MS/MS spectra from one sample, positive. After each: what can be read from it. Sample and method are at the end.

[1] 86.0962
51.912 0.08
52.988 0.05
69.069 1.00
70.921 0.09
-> Ion formula C5H12N+; adduct and structure open. (p = 1.00). Elutes at 5.3 min.
Assigned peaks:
69.069 C5H9+ (loss of NH3)

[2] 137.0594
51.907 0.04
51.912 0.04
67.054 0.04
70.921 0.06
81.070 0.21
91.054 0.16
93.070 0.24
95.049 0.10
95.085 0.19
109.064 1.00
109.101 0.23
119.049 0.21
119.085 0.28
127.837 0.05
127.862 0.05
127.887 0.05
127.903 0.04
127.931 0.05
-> Ion formula C8H9O2+; adduct and structure open. (p = 1.00). Elutes at 5.4 min.
Assigned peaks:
119.049 C8H7O+ (loss of H2O)
109.064 C7H9O+ (loss of CO)
95.049 C6H7O+ (loss of C2H2O)
93.070 C7H9+ (loss of CO2)
91.054 C7H7+ (loss of CH2O2)
81.070 C6H9+ (loss of C2O2)

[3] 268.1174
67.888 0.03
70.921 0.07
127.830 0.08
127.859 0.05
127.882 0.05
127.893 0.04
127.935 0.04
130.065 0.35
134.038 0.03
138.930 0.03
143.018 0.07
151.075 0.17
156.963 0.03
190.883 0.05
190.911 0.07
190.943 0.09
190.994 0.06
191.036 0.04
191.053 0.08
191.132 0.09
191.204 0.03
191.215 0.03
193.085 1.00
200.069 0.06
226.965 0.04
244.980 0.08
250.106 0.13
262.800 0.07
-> Ion formula C13H18NO5+; adduct and structure open. Likely class: Carboxylic acids and derivatives. (p = 0.97). Elutes at 5.7 min.
Assigned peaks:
250.106 C13H16NO4+ (loss of H2O)
193.085 C11H13O3+ (loss of C2H5NO2)
151.075 C9H11O2+
130.065 C9H8N+

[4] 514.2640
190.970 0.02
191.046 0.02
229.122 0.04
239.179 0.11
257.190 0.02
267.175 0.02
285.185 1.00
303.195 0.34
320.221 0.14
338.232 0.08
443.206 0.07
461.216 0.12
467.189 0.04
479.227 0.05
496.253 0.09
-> Ion formula C25H40NO10+; adduct and structure open. (p = 1.00). Elutes at 5.8 min.
Assigned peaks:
496.253 C25H38NO9+ (loss of H2O)
479.227 C25H35O9+ (loss of H2O + NH3)
461.216 C25H33O8+ (loss of 2 H2O + NH3)
443.206 C25H31O7+ (loss of H9NO3)
338.232 C19H32NO4+
320.221 C19H30NO3+
303.195 C19H27O3+
285.185 C19H25O2+
239.179 C18H23+

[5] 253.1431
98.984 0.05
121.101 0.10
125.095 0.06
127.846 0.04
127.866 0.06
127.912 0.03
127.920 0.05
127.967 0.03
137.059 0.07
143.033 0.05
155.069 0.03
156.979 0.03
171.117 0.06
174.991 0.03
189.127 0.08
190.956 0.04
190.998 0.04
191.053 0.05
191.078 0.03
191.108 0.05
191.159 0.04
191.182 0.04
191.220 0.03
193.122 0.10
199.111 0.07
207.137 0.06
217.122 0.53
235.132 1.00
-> Ion C14H21O4+, likely [M+H]+ of C14H20O4; structure open. (p = 0.83). Elutes at 6.0 min.
Assigned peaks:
235.132 C14H19O3+ (loss of H2O)
217.122 C14H17O2+ (loss of 2 H2O)
207.137 C13H19O2+ (loss of CH2O2)
199.111 C14H15O+ (loss of 3 H2O)
193.122 C12H17O2+ (loss of C2H4O2)
189.127 C13H17O+ (loss of CH2O2 + H2O)
137.059 C8H9O2+
125.095 C8H13O+
121.101 C9H13+

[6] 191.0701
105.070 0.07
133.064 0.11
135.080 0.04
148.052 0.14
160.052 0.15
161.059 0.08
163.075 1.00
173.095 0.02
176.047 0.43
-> Neutral formula C11H12O4 ([M+H-H2O]+); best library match 3,4-Dimethoxycinnamic acid, SMILES COc1ccc(C=CC(=O)O)cc1OC. Elutes at 6.1 min.
Assigned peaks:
176.047 C10H8O3+•
163.075 C10H11O2+ (loss of CO)
161.059 C10H9O2+ (loss of CH2O)
160.052 C10H8O2+•
148.052 C9H8O2+•
135.080 C9H11O+ (loss of C2O2)
133.064 C9H9O+ (loss of C2H2O2)
105.070 C8H9+ (loss of C3H2O3)

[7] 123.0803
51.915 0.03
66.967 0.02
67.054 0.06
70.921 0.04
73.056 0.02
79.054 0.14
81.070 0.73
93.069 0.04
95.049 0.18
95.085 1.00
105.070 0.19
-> Ion formula C8H11O+; adduct and structure open. (p = 1.00). Elutes at 6.2 min.
Assigned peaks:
105.070 C8H9+ (loss of H2O)
95.085 C7H11+ (loss of CO)
95.049 C6H7O+ (loss of C2H4)
93.069 C7H9+ (loss of CH2O)
81.070 C6H9+ (loss of C2H2O)
79.054 C6H7+ (loss of C2H4O)
67.054 C5H7+ (loss of C3H4O)

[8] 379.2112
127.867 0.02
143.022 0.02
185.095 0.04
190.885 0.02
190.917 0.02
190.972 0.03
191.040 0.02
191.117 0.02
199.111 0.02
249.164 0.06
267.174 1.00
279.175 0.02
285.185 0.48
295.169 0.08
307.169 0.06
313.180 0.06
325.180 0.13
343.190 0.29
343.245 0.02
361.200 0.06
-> Ion C21H31O6+, likely [M+H]+ of C21H30O6; structure open. (p = 0.98). Elutes at 6.4 min.
Chance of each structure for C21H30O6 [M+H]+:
6-beta-Hydroxycortisol, CC12CCC(=O)C=C1C(O)CC1C2C(O)CC2(C)C1CCC2(O)C(=O)CO (0.24)
18-hydroxycortisol, CC12CCC(=O)C=C1CCC1C2C(O)CC2(CO)C1CCC2(O)C(=O)CO (0.17)
CC12C=CC(=O)CC1(O)CCC1C2C(O)CC2(C)C1CCC2(O)C(=O)CO (0.08)
CC12CCC(=O)C=C1CC(O)C1C2C(O)CC2(C)C1CCC2(O)C(=O)CO (0.07)
CC12CCC(=O)C=C1CCC1C2C(O)CC2(C)C1CCC2(O)C(=O)C(O)O (0.05)
other (0.39)
Assigned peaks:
361.200 C21H29O5+ (loss of H2O)
343.190 C21H27O4+ (loss of 2 H2O)
325.180 C21H25O3+ (loss of 3 H2O)
313.180 C20H25O3+ (loss of CH6O3)
307.169 C21H23O2+ (loss of H8O4)
295.169 C20H23O2+ (loss of CH8O4)
285.185 C19H25O2+ (loss of C2H6O4)
267.174 C19H23O+
249.164 C19H21+

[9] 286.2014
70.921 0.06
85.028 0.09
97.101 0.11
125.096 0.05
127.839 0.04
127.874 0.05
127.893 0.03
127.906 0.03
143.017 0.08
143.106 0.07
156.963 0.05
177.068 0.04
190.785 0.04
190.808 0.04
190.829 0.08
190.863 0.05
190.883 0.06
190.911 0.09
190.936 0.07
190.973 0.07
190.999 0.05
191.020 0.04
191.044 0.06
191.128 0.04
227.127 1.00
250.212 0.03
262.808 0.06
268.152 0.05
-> Ion formula C15H28NO4+; adduct and structure open. (p = 0.96). Elutes at 6.4 min.
Assigned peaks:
227.127 C12H19O4+ (loss of C3H9N)
191.128 C9H19O4+ (loss of C6H9N)
143.106 C8H15O2+
125.096 C8H13O+
97.101 C7H13+
85.028 C4H5O2+

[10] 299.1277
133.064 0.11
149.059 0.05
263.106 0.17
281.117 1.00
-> Ion formula C18H19O4+; adduct and structure open. (p = 1.00). Elutes at 6.8 min.
Assigned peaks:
281.117 C18H17O3+ (loss of H2O)
263.106 C18H15O2+ (loss of 2 H2O)
149.059 C9H9O2+
133.064 C9H9O+

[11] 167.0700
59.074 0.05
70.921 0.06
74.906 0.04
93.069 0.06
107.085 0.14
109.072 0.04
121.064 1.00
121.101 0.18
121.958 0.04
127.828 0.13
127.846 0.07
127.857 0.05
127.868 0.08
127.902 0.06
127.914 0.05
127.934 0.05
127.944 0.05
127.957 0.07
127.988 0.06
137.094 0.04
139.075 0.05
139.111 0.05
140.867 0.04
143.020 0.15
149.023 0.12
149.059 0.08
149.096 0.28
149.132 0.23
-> Ion C9H11O3+, likely [M+H]+ of C9H10O3; structure open. (p = 0.95). Elutes at 6.8 min.
Assigned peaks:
149.059 C9H9O2+ (loss of H2O)
139.075 C8H11O2+ (loss of CO)
121.064 C8H9O+ (loss of CH2O2)
93.069 C7H9+ (loss of C2H2O3)

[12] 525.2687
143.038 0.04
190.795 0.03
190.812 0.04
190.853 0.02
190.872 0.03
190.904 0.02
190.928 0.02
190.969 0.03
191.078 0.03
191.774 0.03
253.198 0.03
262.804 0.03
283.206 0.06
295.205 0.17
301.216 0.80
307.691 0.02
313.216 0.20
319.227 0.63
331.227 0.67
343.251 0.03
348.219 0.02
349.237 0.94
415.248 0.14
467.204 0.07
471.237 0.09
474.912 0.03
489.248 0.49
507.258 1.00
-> Ion C27H41O10+, likely [M+H]+ of C27H40O10; structure open. (p = 0.81). Elutes at 7.2 min.
Chance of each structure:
CC12CC(=O)C3C(CCC4CC(O)CCC43C)C1CCC2C(=O)COC1OC(C(=O)O)C(O)C(O)C1O as [M+H]+ (0.46)
Cortolone-3-glucuronide, CC12CC(OC3OC(C(=O)O)C(O)C(O)C3O)CCC1CCC1C2C(=O)CC2(C)C1CCC2(O)C(O)CO as [M+H-H2O]+ (0.09)
other (0.45)
Assigned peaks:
507.258 C27H39O9+ (loss of H2O)
489.248 C27H37O8+ (loss of 2 H2O)
471.237 C27H35O7+ (loss of 3 H2O)
415.248 C25H35O5+
349.237 C21H33O4+
331.227 C21H31O3+
319.227 C20H31O3+
313.216 C21H29O2+
301.216 C20H29O2+
295.205 C21H27O+
283.206 C20H27O+

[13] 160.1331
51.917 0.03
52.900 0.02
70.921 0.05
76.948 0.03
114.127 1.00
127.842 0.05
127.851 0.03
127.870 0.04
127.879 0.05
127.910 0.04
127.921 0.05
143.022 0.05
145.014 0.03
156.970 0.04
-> Ion formula C8H18NO2+; adduct and structure open. (p = 0.99). Elutes at 7.7 min.
Assigned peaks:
114.127 C7H16N+ (loss of CH2O2)

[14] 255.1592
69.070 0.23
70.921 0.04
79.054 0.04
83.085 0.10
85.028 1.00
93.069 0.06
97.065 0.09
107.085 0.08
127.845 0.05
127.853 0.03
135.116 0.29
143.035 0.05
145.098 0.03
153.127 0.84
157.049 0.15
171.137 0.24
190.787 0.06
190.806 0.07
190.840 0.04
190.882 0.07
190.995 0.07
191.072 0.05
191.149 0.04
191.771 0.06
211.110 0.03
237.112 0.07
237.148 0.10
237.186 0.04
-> Ion C14H23O4+, likely [M+H]+ of C14H22O4; structure open. (p = 0.74). Elutes at 8.0 min.
Assigned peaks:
237.148 C14H21O3+ (loss of H2O)
171.137 C10H19O2+ (loss of C4H4O2)
157.049 C7H9O4+ (loss of C7H14)
153.127 C10H17O+
135.116 C10H15+
107.085 C8H11+
97.065 C6H9O+
93.069 C7H9+
85.028 C4H5O2+
83.085 C6H11+
69.070 C5H9+

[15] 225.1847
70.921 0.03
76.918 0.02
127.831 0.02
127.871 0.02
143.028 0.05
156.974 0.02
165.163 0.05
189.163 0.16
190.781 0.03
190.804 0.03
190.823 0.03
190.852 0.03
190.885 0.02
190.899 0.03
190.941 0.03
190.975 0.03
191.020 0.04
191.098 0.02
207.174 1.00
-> Ion formula C14H25O2+; adduct and structure open. (p = 0.93). Elutes at 8.6 min.
Chance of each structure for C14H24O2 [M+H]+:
1,3,7,11-tetramethyl-2-oxatricyclo[5.3.1.04,8]undecan-3-ol, CC1C2(C)CCC3C(CCC31C)C(C)(O)O2 (0.12)
other (0.88)
Assigned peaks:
207.174 C14H23O+ (loss of H2O)
189.163 C14H21+ (loss of 2 H2O)
165.163 C12H21+ (loss of C2H4O2)

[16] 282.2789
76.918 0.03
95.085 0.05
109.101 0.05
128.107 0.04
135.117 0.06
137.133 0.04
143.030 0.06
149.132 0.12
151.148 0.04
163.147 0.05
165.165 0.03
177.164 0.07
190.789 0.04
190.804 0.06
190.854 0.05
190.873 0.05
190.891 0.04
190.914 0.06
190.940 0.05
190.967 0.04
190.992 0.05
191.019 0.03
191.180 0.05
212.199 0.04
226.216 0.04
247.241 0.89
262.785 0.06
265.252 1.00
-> Ion formula C18H36NO+; adduct and structure open. (p = 1.00). Elutes at 10.8 min.
Assigned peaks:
265.252 C18H33O+ (loss of NH3)
247.241 C18H31+ (loss of H2O + NH3)
151.148 C11H19+
149.132 C11H17+
135.117 C10H15+
128.107 C7H14NO+
109.101 C8H13+
95.085 C7H11+

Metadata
Organism or sample type: Homo sapiens
MS platform: LTQ Orbitrap
Study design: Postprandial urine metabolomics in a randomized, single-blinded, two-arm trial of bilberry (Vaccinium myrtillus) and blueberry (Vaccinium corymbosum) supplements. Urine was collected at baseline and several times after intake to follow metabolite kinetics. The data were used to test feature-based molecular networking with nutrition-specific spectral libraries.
Sample metadata: method: positive ionization, DDA, LTQ Orbitrap; time: 48 h; material: urine; treatment: blueberry (Vaccinium corymbosum) supplement
Title: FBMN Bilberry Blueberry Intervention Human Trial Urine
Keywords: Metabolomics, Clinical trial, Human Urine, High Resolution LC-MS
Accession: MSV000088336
